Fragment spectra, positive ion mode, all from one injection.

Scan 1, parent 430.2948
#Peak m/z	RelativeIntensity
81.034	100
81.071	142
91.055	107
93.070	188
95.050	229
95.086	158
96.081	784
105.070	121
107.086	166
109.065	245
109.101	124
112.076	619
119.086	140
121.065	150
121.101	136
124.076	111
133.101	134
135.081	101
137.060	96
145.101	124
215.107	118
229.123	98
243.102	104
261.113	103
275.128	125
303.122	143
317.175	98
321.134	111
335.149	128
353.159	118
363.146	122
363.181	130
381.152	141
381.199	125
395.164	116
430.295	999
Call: Main product ions: 112.076 C6H10NO+, 109.065 C7H9O+, 96.081 C6H10N+. Composition C26H40NO4+; not identified further. Likely class: Prenol lipids. Estimated probability 1.00. RT 492 s.

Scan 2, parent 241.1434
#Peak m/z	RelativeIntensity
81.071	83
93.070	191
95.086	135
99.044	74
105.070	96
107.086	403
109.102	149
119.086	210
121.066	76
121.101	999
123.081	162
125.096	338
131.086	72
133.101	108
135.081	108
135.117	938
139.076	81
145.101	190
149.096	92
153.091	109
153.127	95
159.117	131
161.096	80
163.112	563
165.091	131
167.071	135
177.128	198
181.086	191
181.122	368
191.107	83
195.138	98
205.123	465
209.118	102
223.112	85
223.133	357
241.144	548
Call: Assigned ions: 135.117 C10H15+, 121.101 C9H13+. Ion C13H21O4+, likely [M+H]+ of C13H20O4; structure open. Estimated probability 0.96. RT 500 s.

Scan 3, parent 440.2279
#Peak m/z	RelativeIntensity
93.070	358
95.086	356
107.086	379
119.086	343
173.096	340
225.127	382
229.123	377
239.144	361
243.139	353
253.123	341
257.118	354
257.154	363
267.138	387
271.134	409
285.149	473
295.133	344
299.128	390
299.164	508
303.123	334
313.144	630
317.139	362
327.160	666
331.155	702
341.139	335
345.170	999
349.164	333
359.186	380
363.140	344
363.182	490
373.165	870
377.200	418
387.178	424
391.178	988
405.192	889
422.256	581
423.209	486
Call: Assigned ions: 391.178 C21H27O7+, 345.170 C20H25O5+. Ion C22H34NO8+, likely [M+NH4]+ of C22H30O8; structure open. Estimated probability 0.95. RT 501 s.

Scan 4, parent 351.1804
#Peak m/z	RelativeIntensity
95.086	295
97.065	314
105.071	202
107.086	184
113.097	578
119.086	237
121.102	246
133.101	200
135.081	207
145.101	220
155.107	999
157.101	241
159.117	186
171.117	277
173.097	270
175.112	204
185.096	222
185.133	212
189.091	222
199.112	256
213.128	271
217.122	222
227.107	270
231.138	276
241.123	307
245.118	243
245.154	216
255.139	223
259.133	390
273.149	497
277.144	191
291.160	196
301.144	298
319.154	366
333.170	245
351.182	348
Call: Peaks explained: 319.154 C18H23O5+, 273.149 C17H21O3+, 259.133 C16H19O3+, 155.107 C9H15O2+, 113.097 C7H13O+, 97.065 C6H9O+. Composition C19H27O6+; not identified further. Estimated probability 1.00. RT 511 s.

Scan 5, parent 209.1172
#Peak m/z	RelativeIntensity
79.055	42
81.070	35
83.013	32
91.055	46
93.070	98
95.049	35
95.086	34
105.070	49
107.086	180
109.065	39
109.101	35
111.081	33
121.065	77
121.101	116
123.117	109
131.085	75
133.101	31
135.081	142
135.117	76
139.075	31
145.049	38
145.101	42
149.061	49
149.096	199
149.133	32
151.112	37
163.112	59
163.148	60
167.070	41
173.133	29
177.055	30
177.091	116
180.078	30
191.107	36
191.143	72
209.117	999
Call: Peaks explained: 149.096 C10H13O+, 135.081 C9H11O+, 121.101 C9H13+, 107.086 C8H11+. Composition C12H17O3+; not identified further. Estimated probability 1.00. RT 486 s.

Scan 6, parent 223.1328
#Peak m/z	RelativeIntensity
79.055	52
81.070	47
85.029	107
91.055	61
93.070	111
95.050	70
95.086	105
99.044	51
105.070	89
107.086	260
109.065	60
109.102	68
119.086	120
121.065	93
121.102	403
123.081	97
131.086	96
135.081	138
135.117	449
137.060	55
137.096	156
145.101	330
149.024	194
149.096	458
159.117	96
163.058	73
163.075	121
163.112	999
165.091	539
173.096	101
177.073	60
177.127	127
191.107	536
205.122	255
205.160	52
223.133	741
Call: Assigned ions: 191.107 C12H15O2+, 165.091 C10H13O2+, 163.112 C11H15O+. Composition C13H19O3+; not identified further. Estimated probability 1.00. RT 481 s.

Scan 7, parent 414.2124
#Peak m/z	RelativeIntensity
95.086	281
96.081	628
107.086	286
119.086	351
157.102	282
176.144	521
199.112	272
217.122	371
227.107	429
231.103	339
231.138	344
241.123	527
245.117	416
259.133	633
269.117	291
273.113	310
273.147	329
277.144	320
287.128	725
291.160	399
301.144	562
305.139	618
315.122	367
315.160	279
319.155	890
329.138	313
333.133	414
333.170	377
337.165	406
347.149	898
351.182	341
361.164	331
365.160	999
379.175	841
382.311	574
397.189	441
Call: Peaks explained: 365.160 C19H25O7+, 347.149 C19H23O6+, 319.155 C18H23O5+, 305.139 C17H21O5+, 301.144 C18H21O4+, 287.128 C17H19O4+. Composition C20H32NO8+; not identified further. Estimated probability 1.00. RT 484 s.

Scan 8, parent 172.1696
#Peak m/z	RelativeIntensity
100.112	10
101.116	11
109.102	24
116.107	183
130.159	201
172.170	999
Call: Assigned ions: 130.159 C8H20N+, 116.107 C6H14NO+, 109.102 C8H13+. Ion C10H22NO+, likely [M+H]+ of C10H21NO; structure open. Likely class: Carboxylic acids and derivatives. Estimated probability 0.98. RT 505 s.
Possible structures for C10H21NO [M+H]+ (probability): 0.17 N,N-Dibutylacetamide, CCCCN(CCCC)C(C)=O; 0.83 something else

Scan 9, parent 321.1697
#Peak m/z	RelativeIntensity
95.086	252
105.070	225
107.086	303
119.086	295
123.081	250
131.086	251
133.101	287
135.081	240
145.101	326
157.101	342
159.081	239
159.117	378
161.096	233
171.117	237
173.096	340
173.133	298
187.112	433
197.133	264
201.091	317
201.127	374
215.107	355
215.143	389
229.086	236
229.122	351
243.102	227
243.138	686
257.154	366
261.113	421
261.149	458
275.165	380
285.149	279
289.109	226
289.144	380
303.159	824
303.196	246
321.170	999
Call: Peaks explained: 303.159 C18H23O4+, 261.149 C16H21O3+, 243.138 C16H19O2+, 187.112 C13H15O+. Ion C18H25O5+, likely [M+H]+ of C18H24O5; structure open. Estimated probability 0.85. RT 488 s.

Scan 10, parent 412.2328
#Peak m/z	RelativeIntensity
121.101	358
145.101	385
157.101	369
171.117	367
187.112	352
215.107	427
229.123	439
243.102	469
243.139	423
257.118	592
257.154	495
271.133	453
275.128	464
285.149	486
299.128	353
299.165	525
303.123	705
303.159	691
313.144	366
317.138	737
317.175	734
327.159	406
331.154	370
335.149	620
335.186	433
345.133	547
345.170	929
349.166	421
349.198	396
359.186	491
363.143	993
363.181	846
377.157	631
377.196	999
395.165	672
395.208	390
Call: Assigned ions: 377.196 C21H29O6+, 363.181 C20H27O6+, 345.170 C20H25O5+. Ion C21H34NO7+, likely [M+NH4]+ of C21H30O7; structure open. Estimated probability 0.97. RT 502 s.

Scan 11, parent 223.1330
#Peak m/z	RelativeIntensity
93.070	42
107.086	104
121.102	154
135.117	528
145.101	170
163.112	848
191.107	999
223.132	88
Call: Peaks explained: 191.107 C12H15O2+, 163.112 C11H15O+, 145.101 C11H13+, 135.117 C10H15+. Composition C13H19O3+; not identified further. Estimated probability 1.00. RT 507 s.

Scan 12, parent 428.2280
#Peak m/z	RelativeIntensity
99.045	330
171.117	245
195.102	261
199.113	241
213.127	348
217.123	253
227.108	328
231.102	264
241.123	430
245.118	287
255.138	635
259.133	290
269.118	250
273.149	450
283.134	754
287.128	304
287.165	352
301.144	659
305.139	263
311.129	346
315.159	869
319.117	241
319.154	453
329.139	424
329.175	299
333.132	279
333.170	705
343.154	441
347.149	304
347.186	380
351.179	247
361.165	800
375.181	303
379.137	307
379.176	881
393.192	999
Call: Fragments: 393.192 C21H29O7+, 379.176 C20H27O7+, 315.159 C19H23O4+, 283.134 C18H19O3+. Ion C21H34NO8+, likely [M+NH4]+ of C21H30O8; structure open. Estimated probability 0.97. RT 501 s.

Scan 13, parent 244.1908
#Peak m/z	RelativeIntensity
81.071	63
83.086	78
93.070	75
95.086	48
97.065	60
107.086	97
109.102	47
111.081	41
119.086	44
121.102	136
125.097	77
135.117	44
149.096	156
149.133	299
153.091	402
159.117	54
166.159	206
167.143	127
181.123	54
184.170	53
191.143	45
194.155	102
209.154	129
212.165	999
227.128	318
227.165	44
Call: Assigned ions: 212.165 C12H22NO2+, 166.159 C11H20N+, 149.133 C11H17+, 149.096 C10H13O+. Composition C13H26NO3+; not identified further. Estimated probability 0.99. RT 500 s.

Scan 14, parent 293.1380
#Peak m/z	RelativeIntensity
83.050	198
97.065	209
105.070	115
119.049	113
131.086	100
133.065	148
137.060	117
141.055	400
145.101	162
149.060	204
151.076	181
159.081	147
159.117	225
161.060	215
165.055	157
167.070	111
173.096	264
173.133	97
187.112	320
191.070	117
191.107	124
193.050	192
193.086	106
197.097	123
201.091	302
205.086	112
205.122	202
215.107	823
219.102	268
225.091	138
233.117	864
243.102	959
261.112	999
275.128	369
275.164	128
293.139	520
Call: Fragments: 261.112 C15H17O4+, 243.102 C15H15O3+, 233.117 C14H17O3+, 215.107 C14H15O2+. Composition C16H21O5+; not identified further. Estimated probability 1.00. RT 493 s.

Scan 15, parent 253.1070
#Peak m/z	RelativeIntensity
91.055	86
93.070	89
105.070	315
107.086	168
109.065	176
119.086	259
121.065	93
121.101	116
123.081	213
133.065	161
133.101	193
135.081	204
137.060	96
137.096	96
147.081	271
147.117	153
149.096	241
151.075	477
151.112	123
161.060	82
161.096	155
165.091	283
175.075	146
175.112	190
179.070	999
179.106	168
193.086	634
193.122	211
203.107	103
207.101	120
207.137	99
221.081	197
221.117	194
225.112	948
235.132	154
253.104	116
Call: Assigned ions: 225.112 C12H17O4+, 193.086 C11H13O3+, 179.070 C10H11O3+, 165.091 C10H13O2+, 151.075 C9H11O2+, 105.070 C8H9+. Composition C13H17O5+; not identified further. Estimated probability 1.00. RT 485 s.

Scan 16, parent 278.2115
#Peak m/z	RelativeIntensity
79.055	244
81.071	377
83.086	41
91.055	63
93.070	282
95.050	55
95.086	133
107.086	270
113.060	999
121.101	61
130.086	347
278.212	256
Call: Fragment formulas: 113.060 C6H9O2+, 81.071 C6H9+. Composition C17H28NO2+; not identified further. Estimated probability 0.99. RT 504 s.

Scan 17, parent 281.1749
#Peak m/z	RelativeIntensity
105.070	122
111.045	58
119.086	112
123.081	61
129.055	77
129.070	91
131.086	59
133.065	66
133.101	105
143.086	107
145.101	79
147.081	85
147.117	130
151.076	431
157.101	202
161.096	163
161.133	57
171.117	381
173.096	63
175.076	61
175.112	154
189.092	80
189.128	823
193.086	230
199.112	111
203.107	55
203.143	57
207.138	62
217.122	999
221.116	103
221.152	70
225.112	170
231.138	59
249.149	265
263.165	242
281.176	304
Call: Fragment formulas: 217.122 C14H17O2+, 189.128 C13H17O+. Ion C16H25O4+, likely [M+H]+ of C16H24O4; structure open. Estimated probability 0.97. RT 512 s.

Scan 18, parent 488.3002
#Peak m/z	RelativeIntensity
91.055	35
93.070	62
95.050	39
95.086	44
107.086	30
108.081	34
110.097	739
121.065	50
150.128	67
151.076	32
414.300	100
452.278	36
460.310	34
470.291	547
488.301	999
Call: Peaks explained: 470.291 C28H40NO5+, 150.128 C10H16N+, 110.097 C7H12N+, 93.070 C7H9+. Composition C28H42NO6+; not identified further. Estimated probability 0.99. RT 482 s.

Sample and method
Source given for the study: environmental samples
Acquired on: Q Exactive
Setting: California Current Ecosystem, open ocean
Material: seawater dissolved organic matter
Extract: solid-phase extraction, PPL cartridge
Study: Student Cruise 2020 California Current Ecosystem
